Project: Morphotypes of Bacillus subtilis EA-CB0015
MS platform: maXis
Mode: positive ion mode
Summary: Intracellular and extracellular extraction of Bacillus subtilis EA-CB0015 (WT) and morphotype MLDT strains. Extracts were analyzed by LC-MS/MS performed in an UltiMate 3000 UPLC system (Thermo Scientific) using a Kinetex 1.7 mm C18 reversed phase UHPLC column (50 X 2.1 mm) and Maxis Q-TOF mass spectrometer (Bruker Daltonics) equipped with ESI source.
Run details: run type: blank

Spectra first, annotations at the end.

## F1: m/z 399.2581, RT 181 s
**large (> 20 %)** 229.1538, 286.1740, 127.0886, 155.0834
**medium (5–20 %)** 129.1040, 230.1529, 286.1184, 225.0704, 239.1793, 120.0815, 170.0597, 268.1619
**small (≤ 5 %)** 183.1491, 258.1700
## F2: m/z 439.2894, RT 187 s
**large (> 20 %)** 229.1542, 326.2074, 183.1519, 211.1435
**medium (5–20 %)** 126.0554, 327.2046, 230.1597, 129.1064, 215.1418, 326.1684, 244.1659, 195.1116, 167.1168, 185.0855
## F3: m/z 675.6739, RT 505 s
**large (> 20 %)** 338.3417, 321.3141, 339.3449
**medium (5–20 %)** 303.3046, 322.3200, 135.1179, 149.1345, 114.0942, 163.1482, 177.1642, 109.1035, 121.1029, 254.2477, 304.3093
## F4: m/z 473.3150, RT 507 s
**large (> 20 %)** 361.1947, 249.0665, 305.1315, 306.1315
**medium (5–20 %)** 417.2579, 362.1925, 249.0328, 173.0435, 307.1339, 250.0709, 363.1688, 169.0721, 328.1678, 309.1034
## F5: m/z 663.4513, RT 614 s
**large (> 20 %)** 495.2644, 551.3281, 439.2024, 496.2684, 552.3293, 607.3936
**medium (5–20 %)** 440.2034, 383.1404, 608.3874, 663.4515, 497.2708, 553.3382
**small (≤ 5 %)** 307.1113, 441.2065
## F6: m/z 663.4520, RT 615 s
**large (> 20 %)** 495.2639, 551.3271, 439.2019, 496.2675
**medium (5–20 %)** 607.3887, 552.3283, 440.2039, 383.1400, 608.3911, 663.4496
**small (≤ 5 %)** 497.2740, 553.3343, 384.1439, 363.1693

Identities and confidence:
F1 (399.2581): Likely formula C19H34N4O5 ([M+H]+, ion C19H35N4O5+). Class: Polypeptides.
Peaks:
- m/z 120.0815 C8H10N+
- m/z 129.1040 C6H13N2O+
- m/z 155.0834 C7H11N2O2+
- m/z 170.0597 C11H8NO+
- m/z 183.1491 C10H19N2O+
- m/z 229.1538 C11H21N2O3+
- m/z 258.1700 C13H24NO4+
F2 (439.2894): Likely formula C22H38N4O5 ([M+H]+, ion C22H39N4O5+). Class: Polypeptides.
Chance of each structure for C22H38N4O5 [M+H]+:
- 0.13 CC(C)CC(N)C(=O)N1CCCC1C(=O)N1CCCC1C(=O)NC(CC(C)C)C(=O)O
- 0.06 CCC(C)C(N)C(=O)N1CCCC1C(=O)N1CCCC1C(=O)NC(CC(C)C)C(=O)O (in silico)
- 0.05 CCC(C)C(N)C(=O)N1CCCC1C(=O)N1CCCC1C(=O)NC(C(=O)O)C(C)CC (in silico)
- 0.04 CCC(C)C(NC(=O)C1CCCN1C(=O)C1CCCN1C(=O)C(N)CC(C)C)C(=O)O (in silico)
- 0.72 none of these
Peaks:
- m/z 126.0554 C6H8NO2+
- m/z 195.1116 C10H15N2O2+
- m/z 211.1435 C11H19N2O2+
- m/z 229.1542 C11H21N2O3+
- m/z 244.1659 C11H22N3O3+
- m/z 326.2074 C16H28N3O4+
F3 (675.6739): Composition C44H87N2O2+; not identified further. Class: Fatty Acyls.
Peaks:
- m/z 121.1029 C9H13+
- m/z 135.1179 C10H15+
- m/z 163.1482 C12H19+
- m/z 177.1642 C13H21+
- m/z 254.2477 C16H32NO+
- m/z 303.3046 C22H39+
- m/z 321.3141 C22H41O+
- m/z 338.3417 C22H44NO+
F4 (473.3150): Likely formula C29H45O3P ([M+H]+, ion C29H46O3P+). Class: Benzene and substituted derivatives.
Chance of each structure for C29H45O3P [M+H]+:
- 0.25 CC(C)(C)c1ccc(OP(C)(=O)Oc2ccc(C(C)(C)C)cc2C(C)(C)C)c(C(C)(C)C)c1
- 0.14 bis(2,4-ditert-butylphenyl) methyl phosphite, COP(Oc1ccc(C(C)(C)C)cc1C(C)(C)C)Oc1ccc(C(C)(C)C)cc1C(C)(C)C
- 0.11 Cc1cc(C(C)(C)C)c(OP(O)Oc2ccc(C(C)(C)C)cc2C(C)(C)C)c(C(C)(C)C)c1
- 0.50 none of these
Peaks:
- m/z 249.0665 C13H14O3P+
- m/z 305.1315 C17H22O3P+
- m/z 361.1947 C21H30O3P+
- m/z 417.2579 C25H38O3P+
F5 (663.4513): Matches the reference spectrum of Tris(2,4-di-tert-butylphenyl)phosphate. Formula C42H63O4P, ion [M+H]+, structure c1cc(C(C)(C)C)cc(C(C)(C)C)c1OP(=O)(Oc1ccc(C(C)(C)C)cc1C(C)(C)C)Oc1ccc(C(C)(C)C)cc1C(C)(C)C.
Peaks:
- m/z 383.1404 C22H24O4P+
- m/z 439.2024 C26H32O4P+
- m/z 495.2644 C30H40O4P+
- m/z 551.3281 C34H48O4P+
- m/z 607.3936 C38H56O4P+
- m/z 663.4515 C42H64O4P+ precursor
F6 (663.4520): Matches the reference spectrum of Tris(2,4-di-tert-butylphenyl)phosphate. Formula C42H63O4P, ion [M+H]+, structure CC(C)(C)c1cc(C(C)(C)C)ccc1OP(=O)(Oc1ccc(C(C)(C)C)cc1C(C)(C)C)Oc1ccc(C(C)(C)C)cc1C(C)(C)C. Stereochemistry is not determined.
Peaks:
- m/z 383.1400 C22H24O4P+
- m/z 439.2019 C26H32O4P+
- m/z 495.2639 C30H40O4P+
- m/z 551.3271 C34H48O4P+
- m/z 607.3887 C38H56O4P+
- m/z 663.4496 C42H64O4P+ precursor
